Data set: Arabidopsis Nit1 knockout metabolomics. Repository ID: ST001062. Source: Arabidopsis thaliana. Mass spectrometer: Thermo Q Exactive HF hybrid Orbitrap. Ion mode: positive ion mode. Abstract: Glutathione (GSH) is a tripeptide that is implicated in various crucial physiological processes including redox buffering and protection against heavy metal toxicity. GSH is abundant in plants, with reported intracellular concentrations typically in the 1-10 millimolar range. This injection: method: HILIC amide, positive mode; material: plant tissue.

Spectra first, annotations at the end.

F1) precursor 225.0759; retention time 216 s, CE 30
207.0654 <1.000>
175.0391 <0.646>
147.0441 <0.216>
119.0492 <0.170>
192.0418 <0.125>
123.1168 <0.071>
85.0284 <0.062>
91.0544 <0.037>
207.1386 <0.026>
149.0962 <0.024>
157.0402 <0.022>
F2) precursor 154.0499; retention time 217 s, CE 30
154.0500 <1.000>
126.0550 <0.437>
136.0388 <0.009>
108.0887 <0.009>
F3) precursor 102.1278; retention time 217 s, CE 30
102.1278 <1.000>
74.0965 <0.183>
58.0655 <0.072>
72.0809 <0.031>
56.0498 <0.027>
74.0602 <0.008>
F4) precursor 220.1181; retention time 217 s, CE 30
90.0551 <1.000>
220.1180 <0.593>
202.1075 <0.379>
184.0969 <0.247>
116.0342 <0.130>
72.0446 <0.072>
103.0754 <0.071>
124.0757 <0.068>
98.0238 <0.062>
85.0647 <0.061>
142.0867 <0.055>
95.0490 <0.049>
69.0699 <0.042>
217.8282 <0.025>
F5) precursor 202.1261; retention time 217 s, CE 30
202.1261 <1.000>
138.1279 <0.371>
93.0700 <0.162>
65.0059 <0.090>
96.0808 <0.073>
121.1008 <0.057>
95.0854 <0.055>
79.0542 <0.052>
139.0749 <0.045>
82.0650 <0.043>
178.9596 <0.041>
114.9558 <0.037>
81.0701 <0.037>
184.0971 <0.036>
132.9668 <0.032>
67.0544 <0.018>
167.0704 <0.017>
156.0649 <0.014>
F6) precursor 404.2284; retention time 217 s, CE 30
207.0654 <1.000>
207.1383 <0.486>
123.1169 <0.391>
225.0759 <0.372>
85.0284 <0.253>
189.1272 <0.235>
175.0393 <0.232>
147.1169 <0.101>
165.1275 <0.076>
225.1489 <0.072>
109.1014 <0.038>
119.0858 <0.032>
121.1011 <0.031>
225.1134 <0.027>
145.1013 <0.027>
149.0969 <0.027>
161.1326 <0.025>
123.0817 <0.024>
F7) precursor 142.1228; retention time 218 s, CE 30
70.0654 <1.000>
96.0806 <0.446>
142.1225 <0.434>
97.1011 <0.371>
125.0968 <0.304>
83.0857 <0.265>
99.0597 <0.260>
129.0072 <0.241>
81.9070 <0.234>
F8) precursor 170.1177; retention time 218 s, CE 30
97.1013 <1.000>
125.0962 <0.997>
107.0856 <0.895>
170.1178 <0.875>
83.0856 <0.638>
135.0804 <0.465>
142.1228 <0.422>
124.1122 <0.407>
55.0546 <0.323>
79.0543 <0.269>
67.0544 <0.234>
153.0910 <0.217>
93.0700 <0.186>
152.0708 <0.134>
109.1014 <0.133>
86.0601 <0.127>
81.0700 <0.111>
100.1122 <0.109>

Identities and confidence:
F1 (225.0759): Putatively Sinapic acid (C11H12O5, [M+H]+): COc1cc(C=CC(=O)O)cc(OC)c1O. (Cinnamic acids and derivatives) May be an in-source fragment of F6.
Fragment ions: 91.0544 C7H7+ benzyl/tropylium; 119.0492 C8H7O+; 147.0441 C9H7O2+ coumaroyl acylium; 175.0391 C10H7O3+ loss of CH6O2; 192.0418 C10H8O4+•; 207.0654 C11H11O4+ loss of H2O
F2 (154.0499): Ion formula C7H8NO3+; adduct and structure open.
Fragment ions: 126.0550 C6H8NO2+ loss of CO; 154.0500 C7H8NO3+ (precursor)
F3 (102.1278): Likely formula C6H15N ([M+H]+, ion C6H16N+). Class: Organonitrogen compounds.
Structure candidates for C6H15N [M+H]+, most likely first: Triethylamine, CCN(CC)CC: 45%; something else: 55%
Fragment ions: 58.0655 C3H8N+ loss of C3H8; 72.0809 C4H10N+ loss of C2H6; 74.0965 C4H12N+ loss of C2H4; 102.1278 C6H16N+ (precursor)
F4 (220.1181): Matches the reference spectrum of pantothenic acid. Formula C9H17NO5, ion [M+H]+, structure CC(C)(CO)C(O)C(=O)NCCC(=O)O. Class: Organic oxygen compounds > Organooxygen compounds.
Fragment ions: 69.0699 C5H9+; 72.0446 C3H6NO+; 85.0647 C5H9O+; 90.0551 C3H8NO2+; 95.0490 C6H7O+; 98.0238 C4H4NO2+; 103.0754 C5H11O2+ from *C(O)C(C)(C)CO; 116.0342 C4H6NO3+ from *C(=O)NCCC(=O)O; 124.0757 C7H10NO+ loss of C2H8O4; 142.0867 C7H12NO2+ loss of C2H6O3; 184.0969 C9H14NO3+ loss of 2 H2O; 202.1075 C9H16NO4+ loss of H2O; 220.1180 C9H18NO5+ (precursor)
F5 (202.1261): 9-methanesulfinylnonanenitrile, C[S+]([O-])CCCCCCCCC#N or a close isomer (C10H19NOS, [M+H]+). Class: Sulfoxides.
Structure candidates for C10H19NOS [M+H]+, most likely first: 9-methanesulfinylnonanenitrile, C[S+]([O-])CCCCCCCCC#N: 47%; something else: 53%
Fragment ions: 65.0059 CH5OS+; 67.0544 C5H7+; 79.0542 C6H7+; 81.0701 C6H9+; 82.0650 C5H8N+; 93.0700 C7H9+; 95.0854 C7H11+; 96.0808 C6H10N+; 121.1008 C9H13+ loss of CH7NOS; 138.1279 C9H16N+ loss of CH4OS; 202.1261 C10H20NOS+ (precursor)
F6 (404.2284): Likely formula C19H30O8 ([M+NH4]+, ion C19H34NO8+).
Fragment ions: 85.0284 C4H5O2+; 123.1169 C9H15+; 147.1169 C11H15+; 165.1275 C11H17O+; 175.0393 C10H7O3+; 189.1272 C13H17O+; 207.0654 C11H11O4+; 207.1383 C13H19O2+; 225.1489 C13H21O3+
F7 (142.1228): Ion formula C8H16NO+; adduct and structure open.
Structure candidates for C8H17NO2 [M+H-H2O]+, most likely first: Pregabalin, CC(C)CC(CN)CC(=O)O: 18%; 3-aminooctanoic acid, CCCCCC(N)CC(=O)O: 3%; something else: 79%
Fragment ions: 70.0654 C4H8N+ loss of C4H8O; 83.0857 C6H11+ loss of C2H5NO; 96.0806 C6H10N+ loss of C2H6O; 97.1011 C7H13+ loss of CH3NO; 125.0968 C8H13O+ loss of NH3; 142.1225 C8H16NO+ (precursor)
F8 (170.1177): Ion formula C9H16NO2+; adduct and structure open.
Fragment ions: 55.0546 C4H7+; 67.0544 C5H7+; 79.0543 C6H7+ loss of C3H9NO2; 81.0700 C6H9+ loss of C3H7NO2; 83.0856 C6H11+ loss of C3H5NO2; 86.0601 C4H8NO+ loss of C5H8O; 93.0700 C7H9+ loss of C2H7NO2; 97.1013 C7H13+ loss of C2H3NO2; 100.1122 C6H14N+ loss of C3H2O2; 107.0856 C8H11+ loss of CH5NO2; 109.1014 C8H13+ loss of CH3NO2; 124.1122 C8H14N+ loss of CH2O2; 125.0962 C8H13O+ loss of CH3NO; 135.0804 C9H11O+ loss of H2O + NH3; 142.1228 C8H16NO+ loss of CO; 153.0910 C9H13O2+ loss of NH3; 170.1178 C9H16NO2+ (precursor)
